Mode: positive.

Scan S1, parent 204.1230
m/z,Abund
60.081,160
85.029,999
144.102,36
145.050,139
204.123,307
Composition C9H18NO4+; not identified further. RT = 16 s.
Peaks:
- 60.081 C3H10N+
- 85.029 C4H5O2+
- 145.050 C6H9O4+ (C3H9N lost)
- 204.123 C9H18NO4+ (precursor)

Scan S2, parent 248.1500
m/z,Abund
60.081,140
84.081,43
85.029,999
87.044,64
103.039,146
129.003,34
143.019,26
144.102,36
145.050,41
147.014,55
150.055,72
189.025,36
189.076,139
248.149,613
C11H21NO5, seen as [M+H]+: CAR 4:0;O. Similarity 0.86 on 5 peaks. RT = 17 s.
Peaks:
- 60.081 C3H10N+
- 85.029 C4H5O2+
- 103.039 C4H7O3+
- 144.102 C7H14NO2+
- 189.076 C8H13O5+ (C3H9N lost)
- 248.149 C11H22NO5+ (precursor)

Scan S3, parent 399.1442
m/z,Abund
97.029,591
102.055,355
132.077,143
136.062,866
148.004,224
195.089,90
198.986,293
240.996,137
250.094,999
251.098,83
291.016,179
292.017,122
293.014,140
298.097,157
Level 3: C15H22N6O5S | [M+H]+ | S-adenosyl-L-methionine or isomer | C[S+](CCC(N)C(=O)[O-])CC1OC(n2cnc3c(N)ncnc32)C(O)C1O. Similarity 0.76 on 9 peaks. RT = 17 s.
Peaks:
- 97.029 C5H5O2+
- 102.055 C4H8NO2+
- 136.062 C5H6N5+
- 250.094 C10H12N5O3+
- 298.097 C11H16N5O3S+

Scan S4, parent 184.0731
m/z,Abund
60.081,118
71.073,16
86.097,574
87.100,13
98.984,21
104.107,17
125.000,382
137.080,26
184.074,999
Composition C5H15NO4P+; not identified further. RT = 18 s.
Peaks:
- 60.081 C3H10N+
- 86.097 C5H12N+ (H3PO4 lost)
- 125.000 C2H6O4P+ (C3H9N lost)
- 184.074 C5H15NO4P+ (precursor)

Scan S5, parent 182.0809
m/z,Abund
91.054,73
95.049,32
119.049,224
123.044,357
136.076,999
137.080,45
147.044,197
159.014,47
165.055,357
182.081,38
[M+H]+ of Tyrosine (C9H11NO3); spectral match. NC(Cc1ccc(O)cc1)C(=O)O Isomers are not excluded. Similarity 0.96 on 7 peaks. RT = 20 s.
Peaks:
- 91.054 C7H7+ (C2H5NO3 lost)
- 95.049 C6H7O+ (C3H5NO2 lost)
- 119.049 C8H7O+ (CH5NO2 lost)
- 123.044 C7H7O2+ (C2H5NO lost)
- 136.076 C8H10NO+ (CH2O2 lost)
- 147.044 C9H7O2+ (H2O + NH3 lost)
- 165.055 C9H9O3+ (NH3 lost)
- 182.081 C9H12NO3+ (precursor)

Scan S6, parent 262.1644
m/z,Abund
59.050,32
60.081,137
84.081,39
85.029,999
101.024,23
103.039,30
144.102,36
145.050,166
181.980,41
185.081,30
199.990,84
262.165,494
Fragments are those of a acylcarnitine. Mass fits CAR 5:0;O, C12H23NO5, as [M+H]+. The places of the oxygens and of any double bond are not determined. RT = 20 s.
Peaks:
- 60.081 C3H10N+
- 85.029 C4H5O2+
- 145.050 C6H9O4+
- 262.165 C12H24NO5+ (precursor)

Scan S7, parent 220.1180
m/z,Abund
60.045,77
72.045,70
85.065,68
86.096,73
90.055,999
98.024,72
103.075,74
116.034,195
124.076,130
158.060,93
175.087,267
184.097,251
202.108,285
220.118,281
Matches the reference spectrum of pantothenic acid. Formula C9H17NO5, ion [M+H]+, structure CC(C)(CO)C(O)C(=O)NCCC(=O)O. RT = 28 s.
Peaks:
- 72.045 C3H6NO+
- 85.065 C5H9O+
- 86.096 C5H12N+
- 90.055 C3H8NO2+
- 98.024 C4H4NO2+
- 103.075 C5H11O2+ (*C(O)C(C)(C)CO)
- 116.034 C4H6NO3+ (*C(=O)NCCC(=O)O)
- 124.076 C7H10NO+ (C2H8O4 lost)
- 184.097 C9H14NO3+ (2 H2O lost)
- 202.108 C9H16NO4+ (H2O lost)
- 220.118 C9H18NO5+ (precursor)

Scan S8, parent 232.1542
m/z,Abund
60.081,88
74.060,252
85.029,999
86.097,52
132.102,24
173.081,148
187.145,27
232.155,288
[M+H]+ of CAR 4:0, C11H21NO4 (rule-based lipid annotation). RT = 30 s.
Peaks:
- 60.081 C3H10N+
- 74.060 C3H8NO+
- 85.029 C4H5O2+
- 86.097 C5H12N+
- 173.081 C8H13O4+ (C3H9N lost)
- 232.155 C11H22NO4+ (precursor)

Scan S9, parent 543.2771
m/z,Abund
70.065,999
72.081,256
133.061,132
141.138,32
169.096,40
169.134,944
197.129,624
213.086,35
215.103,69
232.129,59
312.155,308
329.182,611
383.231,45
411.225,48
Likely formula C23H38N6O9 ([M+H]+, ion C23H39N6O9+). Likely class: Polypeptides. RT = 31 s.
Ranked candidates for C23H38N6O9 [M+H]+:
- CC(C)C(N)C(=O)NC(CC(=O)O)C(=O)N1CCCC1C(=O)NC(C(=O)NC(CC(N)=O)C(=O)O)C(C)C (in silico), p=20%
- something else, p=80%
Peaks:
- 70.065 C4H8N+
- 72.081 C4H10N+
- 133.061 C4H9N2O3+
- 169.134 C9H17N2O+
- 197.129 C10H17N2O2+
- 232.129 C9H18N3O4+
- 312.155 C14H22N3O5+
- 411.225 C19H31N4O6+

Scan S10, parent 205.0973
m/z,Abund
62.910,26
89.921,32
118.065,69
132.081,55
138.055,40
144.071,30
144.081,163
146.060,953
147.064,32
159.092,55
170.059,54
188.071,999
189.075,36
Level 2: Tryptophan | C11H12N2O2 | [M+H]+ | c1ccc2c(CC(N)C(=O)O)c[nH]c2c1 Could also be O=C(O)CNCc1c[nH]c2ccccc12. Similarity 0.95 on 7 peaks. RT = 41 s.
Peaks:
- 118.065 C8H8N+ (C3H5NO2 lost)
- 132.081 C9H10N+ (C2H3NO2 lost)
- 144.081 C10H10N+ (CH3NO2 lost)
- 146.060 C9H8NO+ (C2H5NO lost)
- 159.092 C10H11N2+ (CH2O2 lost)
- 188.071 C11H10NO2+ (NH3 lost)

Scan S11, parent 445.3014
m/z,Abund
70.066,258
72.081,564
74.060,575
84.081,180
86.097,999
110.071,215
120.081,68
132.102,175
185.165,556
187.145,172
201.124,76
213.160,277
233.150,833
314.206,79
Likely formula C21H40N4O6 ([M+H]+, ion C21H41N4O6+). RT = 175 s.
Peaks:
- 70.066 C4H8N+
- 72.081 C4H10N+
- 74.060 C3H8NO+
- 84.081 C5H10N+
- 86.097 C5H12N+
- 110.071 C5H8N3+
- 120.081 C8H10N+
- 132.102 C6H14NO2+
- 185.165 C10H21N2O+
- 187.145 C9H19N2O2+
- 201.124 C9H17N2O3+
- 213.160 C11H21N2O2+
- 233.150 C10H21N2O4+
- 314.206 C15H28N3O4+

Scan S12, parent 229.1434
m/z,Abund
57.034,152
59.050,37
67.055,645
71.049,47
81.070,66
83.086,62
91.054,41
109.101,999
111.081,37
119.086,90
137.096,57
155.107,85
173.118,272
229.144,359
Likely formula C12H20O4 ([M+H]+, ion C12H21O4+). RT = 182 s.
Peaks:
- 57.034 C3H5O+
- 67.055 C5H7+
- 71.049 C4H7O+
- 81.070 C6H9+
- 83.086 C6H11+
- 91.054 C7H7+
- 109.101 C8H13+
- 119.086 C9H11+
- 137.096 C9H13O+ (C3H8O3 lost)
- 155.107 C9H15O2+ (C3H6O2 lost)
- 173.118 C9H17O3+ (C3H4O lost)
- 229.144 C12H21O4+ (precursor)

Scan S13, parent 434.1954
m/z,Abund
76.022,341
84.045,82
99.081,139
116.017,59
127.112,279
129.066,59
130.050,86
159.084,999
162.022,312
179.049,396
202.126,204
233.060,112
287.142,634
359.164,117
Likely formula C18H31N3O7S ([M+H]+, ion C18H32N3O7S+). Likely class: Carboxylic acids and derivatives. RT = 189 s.
Ranked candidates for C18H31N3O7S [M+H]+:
- CCCCCC(=O)CCSCC(NC(=O)CCC(N)C(=O)O)C(=O)NCC(=O)O (in silico), p=21%
- something else, p=79%
Peaks:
- 76.022 C2H6NS+
- 84.045 C4H6NO+
- 99.081 C6H11O+
- 116.017 C4H6NOS+
- 127.112 C8H15O+
- 129.066 C5H9N2O2+
- 130.050 C5H8NO3+
- 159.084 C8H15OS+
- 162.022 C5H8NO3S+
- 202.126 C10H20NOS+
- 287.142 C13H23N2O3S+
- 359.164 C16H27N2O5S+ (C2H5NO2 lost)

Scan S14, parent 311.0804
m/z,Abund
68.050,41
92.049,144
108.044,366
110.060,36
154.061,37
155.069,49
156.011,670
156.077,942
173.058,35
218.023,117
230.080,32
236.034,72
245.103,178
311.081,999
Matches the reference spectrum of Sulfadimethoxine. Formula C12H14N4O4S, ion [M+H]+, structure COc1cc(NS(=O)(=O)c2ccc(N)cc2)nc(OC)n1. Could also be Sulfadoxine (COc1ncnc(NS(=O)(=O)c2ccc(N)cc2)c1OC). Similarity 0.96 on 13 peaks. RT = 208 s.
Peaks:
- 92.049 C6H6N+
- 108.044 C6H6NO+
- 110.060 C6H8NO+
- 154.061 C6H8N3O2+
- 156.011 C6H6NO2S+
- 156.077 C6H10N3O2+
- 218.023 C6H8N3O4S+ (C6H7N lost)
- 245.103 C12H13N4O2+ (H2O2S lost)
- 311.081 C12H15N4O4S+ (precursor)

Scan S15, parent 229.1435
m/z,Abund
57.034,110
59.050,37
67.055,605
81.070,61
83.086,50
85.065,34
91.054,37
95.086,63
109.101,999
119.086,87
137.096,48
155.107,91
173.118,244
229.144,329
Likely formula C12H20O4 ([M+H]+, ion C12H21O4+). RT = 245 s.
Peaks:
- 57.034 C3H5O+
- 67.055 C5H7+
- 81.070 C6H9+
- 83.086 C6H11+
- 95.086 C7H11+
- 109.101 C8H13+
- 119.086 C9H11+
- 137.096 C9H13O+ (C3H8O3 lost)
- 155.107 C9H15O2+ (C3H6O2 lost)
- 173.118 C9H17O3+ (C3H4O lost)
- 229.144 C12H21O4+ (precursor)

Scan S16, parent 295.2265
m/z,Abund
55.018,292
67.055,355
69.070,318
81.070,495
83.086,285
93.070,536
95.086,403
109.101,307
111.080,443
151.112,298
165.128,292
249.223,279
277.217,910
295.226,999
Composition C18H31O3+; not identified further. RT = 259 s.
Peaks:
- 55.018 C3H3O+
- 67.055 C5H7+
- 69.070 C5H9+
- 81.070 C6H9+
- 83.086 C6H11+
- 93.070 C7H9+
- 95.086 C7H11+
- 109.101 C8H13+
- 111.080 C7H11O+
- 151.112 C10H15O+
- 165.128 C11H17O+
- 249.223 C17H29O+ (CH2O2 lost)
- 277.217 C18H29O2+ (H2O lost)
- 295.226 C18H31O3+ (precursor)

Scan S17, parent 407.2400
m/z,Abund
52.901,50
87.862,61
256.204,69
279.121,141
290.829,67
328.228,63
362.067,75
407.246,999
Unknown. RT = 261 s

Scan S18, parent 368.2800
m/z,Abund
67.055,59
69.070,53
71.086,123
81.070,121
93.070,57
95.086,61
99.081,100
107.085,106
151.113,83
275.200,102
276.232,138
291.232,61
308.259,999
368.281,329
Composition C21H38NO4+; not identified further. RT = 288 s.
Peaks:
- 67.055 C5H7+
- 69.070 C5H9+
- 71.086 C5H11+
- 81.070 C6H9+
- 93.070 C7H9+
- 95.086 C7H11+
- 99.081 C6H11O+
- 107.085 C8H11+
- 151.113 C10H15O+
- 275.200 C18H27O2+ (C3H11NO2 lost)
- 276.232 C18H30NO+ (C3H8O3 lost)
- 291.232 C19H31O2+ (C2H7NO2 lost)
- 308.259 C19H34NO2+ (C2H4O2 lost)
- 368.281 C21H38NO4+ (precursor)

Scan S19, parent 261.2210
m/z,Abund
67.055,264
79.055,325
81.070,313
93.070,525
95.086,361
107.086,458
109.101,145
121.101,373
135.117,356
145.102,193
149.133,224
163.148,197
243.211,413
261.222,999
Composition C18H29O+; not identified further. RT = 329 s.
Peaks:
- 67.055 C5H7+
- 79.055 C6H7+
- 81.070 C6H9+
- 93.070 C7H9+
- 95.086 C7H11+
- 107.086 C8H11+
- 109.101 C8H13+
- 121.101 C9H13+
- 135.117 C10H15+
- 145.102 C11H13+
- 149.133 C11H17+
- 163.148 C12H19+ (C6H10O lost)
- 243.211 C18H27+ (H2O lost)
- 261.222 C18H29O+ (precursor)

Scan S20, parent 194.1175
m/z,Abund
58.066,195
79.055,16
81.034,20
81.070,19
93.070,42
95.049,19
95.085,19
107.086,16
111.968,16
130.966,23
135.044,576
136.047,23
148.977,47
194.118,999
Composition C11H16NO2+; not identified further. RT = 341 s.
Ranked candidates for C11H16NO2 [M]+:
- (4-carboxyphenyl)methyl-trimethylazanium, C[N+](C)(C)Cc1ccc(C(=O)O)cc1, p=30%
- something else, p=70%
Peaks:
- 58.066 C3H8N+
- 93.070 C7H9+
- 135.044 C8H7O2+ (C3H9N lost)
- 194.118 C11H16NO2+ (precursor)

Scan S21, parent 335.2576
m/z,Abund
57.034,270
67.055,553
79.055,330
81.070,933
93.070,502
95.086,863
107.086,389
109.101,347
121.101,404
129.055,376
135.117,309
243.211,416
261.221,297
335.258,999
Composition C21H35O3+; not identified further. RT = 345 s.
Peaks:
- 57.034 C3H5O+
- 67.055 C5H7+
- 79.055 C6H7+
- 81.070 C6H9+
- 93.070 C7H9+
- 95.086 C7H11+
- 107.086 C8H11+
- 109.101 C8H13+
- 121.101 C9H13+
- 129.055 C6H9O3+
- 135.117 C10H15+
- 243.211 C18H27+ (C3H8O3 lost)
- 261.221 C18H29O+ (C3H6O2 lost)
- 335.258 C21H35O3+ (precursor)

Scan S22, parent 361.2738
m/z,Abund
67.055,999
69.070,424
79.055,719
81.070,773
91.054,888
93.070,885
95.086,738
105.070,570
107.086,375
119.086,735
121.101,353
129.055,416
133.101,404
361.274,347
Composition C23H37O3+; not identified further. RT = 351 s.
Peaks:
- 67.055 C5H7+
- 69.070 C5H9+
- 79.055 C6H7+
- 81.070 C6H9+
- 91.054 C7H7+
- 93.070 C7H9+
- 95.086 C7H11+
- 105.070 C8H9+
- 107.086 C8H11+
- 119.086 C9H11+
- 121.101 C9H13+
- 129.055 C6H9O3+
- 133.101 C10H13+
- 361.274 C23H37O3+ (precursor)

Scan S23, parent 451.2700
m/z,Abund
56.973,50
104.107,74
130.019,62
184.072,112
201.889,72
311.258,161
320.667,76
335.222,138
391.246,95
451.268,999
Unknown. RT = 351 s

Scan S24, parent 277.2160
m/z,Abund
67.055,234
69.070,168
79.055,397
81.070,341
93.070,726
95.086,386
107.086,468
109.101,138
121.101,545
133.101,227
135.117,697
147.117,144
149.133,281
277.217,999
Composition C18H29O2+; not identified further. RT = 358 s.
Peaks:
- 67.055 C5H7+
- 69.070 C5H9+
- 79.055 C6H7+
- 81.070 C6H9+
- 93.070 C7H9+
- 95.086 C7H11+
- 107.086 C8H11+
- 109.101 C8H13+
- 121.101 C9H13+
- 133.101 C10H13+
- 135.117 C10H15+
- 147.117 C11H15+
- 149.133 C11H17+
- 277.217 C18H29O2+ (precursor)

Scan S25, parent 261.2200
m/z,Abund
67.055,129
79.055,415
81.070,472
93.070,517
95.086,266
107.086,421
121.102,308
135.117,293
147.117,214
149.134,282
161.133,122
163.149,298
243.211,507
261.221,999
Composition C18H29O+; not identified further. RT = 359 s.
Peaks:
- 67.055 C5H7+
- 79.055 C6H7+
- 81.070 C6H9+
- 93.070 C7H9+
- 95.086 C7H11+
- 107.086 C8H11+
- 121.102 C9H13+
- 135.117 C10H15+
- 147.117 C11H15+
- 149.134 C11H17+
- 161.133 C12H17+
- 163.149 C12H19+ (C6H10O lost)
- 243.211 C18H27+ (H2O lost)
- 261.221 C18H29O+ (precursor)

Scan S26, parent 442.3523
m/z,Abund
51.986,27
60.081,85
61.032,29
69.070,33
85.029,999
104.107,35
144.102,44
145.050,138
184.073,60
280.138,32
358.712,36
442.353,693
CAR 18:1;O, C25H47NO5, [M+H]+; acylcarnitine by its class-specific fragments. RT = 360 s.
Peaks:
- 60.081 C3H10N+
- 85.029 C4H5O2+
- 144.102 C7H14NO2+
- 145.050 C6H9O4+
- 442.353 C25H48NO5+ (precursor)

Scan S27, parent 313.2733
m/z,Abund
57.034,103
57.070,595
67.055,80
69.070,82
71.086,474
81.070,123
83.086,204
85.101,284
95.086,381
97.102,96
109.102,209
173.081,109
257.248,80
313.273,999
Composition C19H37O3+; not identified further. Likely class: Glycerolipids. RT = 361 s.
Peaks:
- 57.034 C3H5O+
- 57.070 C4H9+
- 67.055 C5H7+
- 69.070 C5H9+
- 71.086 C5H11+
- 81.070 C6H9+
- 83.086 C6H11+
- 85.101 C6H13+
- 95.086 C7H11+
- 97.102 C7H13+
- 109.102 C8H13+
- 257.248 C16H33O2+ (C3H4O lost)
- 313.273 C19H37O3+ (precursor)

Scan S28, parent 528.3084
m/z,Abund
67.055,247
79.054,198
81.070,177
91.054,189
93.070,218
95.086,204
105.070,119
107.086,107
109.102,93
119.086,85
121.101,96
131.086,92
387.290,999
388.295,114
Lipid: LPE 22:5 (C27H46NO7P, [M+H]+). The chain is known only by its carbons and double bonds. RT = 362 s.
Peaks:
- 67.055 C5H7+
- 79.054 C6H7+
- 81.070 C6H9+
- 91.054 C7H7+
- 93.070 C7H9+
- 95.086 C7H11+
- 105.070 C8H9+
- 107.086 C8H11+
- 109.102 C8H13+
- 119.086 C9H11+
- 121.101 C9H13+
- 131.086 C10H11+
- 387.290 C25H39O3+

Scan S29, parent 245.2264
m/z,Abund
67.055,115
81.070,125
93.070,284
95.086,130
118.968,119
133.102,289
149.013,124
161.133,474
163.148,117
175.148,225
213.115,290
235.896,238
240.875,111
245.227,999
Composition C18H29+; not identified further. RT = 364 s.
Ranked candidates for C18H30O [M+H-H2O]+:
- octadeca-7,9,12,15-tetraen-6-ol, CCC=CCC=CCC=CC=CC(O)CCCCC, p=15%
- octadeca-4,6,9,12-tetraen-3-ol, CCCCCC=CCC=CCC=CC=CC(O)CC, p=5%
- octadeca-3,5,9,12-tetraen-7-ol, CCC=CC=CC(O)CC=CCC=CCCCCC, p=5%
- something else, p=75%
Peaks:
- 67.055 C5H7+
- 81.070 C6H9+
- 93.070 C7H9+
- 95.086 C7H11+
- 133.102 C10H13+
- 161.133 C12H17+ (C6H12 lost)
- 163.148 C12H19+ (C6H10 lost)
- 175.148 C13H19+ (C5H10 lost)
- 245.227 C18H29+ (precursor)

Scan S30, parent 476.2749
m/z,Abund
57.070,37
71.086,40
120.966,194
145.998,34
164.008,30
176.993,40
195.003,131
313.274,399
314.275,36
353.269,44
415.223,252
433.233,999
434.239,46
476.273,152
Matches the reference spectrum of LPE 16:0: C21H44NO7P, ion [M+Na]+. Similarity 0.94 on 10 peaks. RT = 367 s.
Peaks:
- 145.998 C2H6NNaO3P+
- 164.008 C2H8NNaO4P+
- 176.993 C3H7NaO5P+
- 195.003 C3H9NaO6P+
- 313.274 C19H37O3+
- 415.223 C19H37NaO6P+ (C2H7NO lost)
- 433.233 C19H39NaO7P+ (C2H5N lost)
- 476.273 C21H44NNaO7P+ (precursor)

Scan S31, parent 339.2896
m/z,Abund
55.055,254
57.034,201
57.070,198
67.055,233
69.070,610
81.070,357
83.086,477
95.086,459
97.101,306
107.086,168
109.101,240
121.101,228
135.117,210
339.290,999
Likely formula C21H40O4 ([M+H-H2O]+, ion C21H39O3+). RT = 369 s.
Peaks:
- 55.055 C4H7+
- 57.034 C3H5O+
- 57.070 C4H9+
- 67.055 C5H7+
- 69.070 C5H9+
- 81.070 C6H9+
- 83.086 C6H11+
- 95.086 C7H11+
- 97.101 C7H13+
- 107.086 C8H11+
- 109.101 C8H13+
- 121.101 C9H13+
- 135.117 C10H15+
- 339.290 C21H39O3+ (precursor)

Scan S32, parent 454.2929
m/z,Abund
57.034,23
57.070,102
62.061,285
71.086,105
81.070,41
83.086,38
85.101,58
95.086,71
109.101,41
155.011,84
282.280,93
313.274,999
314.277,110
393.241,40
[M+H]+ of LPE 16:0, C21H44NO7P (rule-based lipid annotation). RT = 371 s.
Peaks:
- 57.070 C4H9+
- 62.061 C2H8NO+
- 71.086 C5H11+
- 81.070 C6H9+
- 85.101 C6H13+
- 95.086 C7H11+
- 109.101 C8H13+
- 155.011 C3H8O5P+
- 282.280 C18H36NO+
- 313.274 C19H37O3+
- 393.241 C19H38O6P+ (C2H7NO lost)

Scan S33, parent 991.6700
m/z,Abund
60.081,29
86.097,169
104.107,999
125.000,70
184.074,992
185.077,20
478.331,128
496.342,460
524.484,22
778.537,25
Composition C48H101N2O14P2+; not identified further. Likely class: Glycerophospholipids. RT = 371 s.
Peaks:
- 86.097 C5H12N+
- 104.107 C5H14NO+
- 125.000 C2H6O4P+
- 184.074 C5H15NO4P+

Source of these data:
Source: Mus musculus
Instrument: Q Exactive
Extract: methanol-water (1:1)
Method: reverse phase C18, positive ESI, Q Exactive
Material: esophagus
Dataset: ABX 3D Mouse Plates 1-16
Keywords: 3DMouse
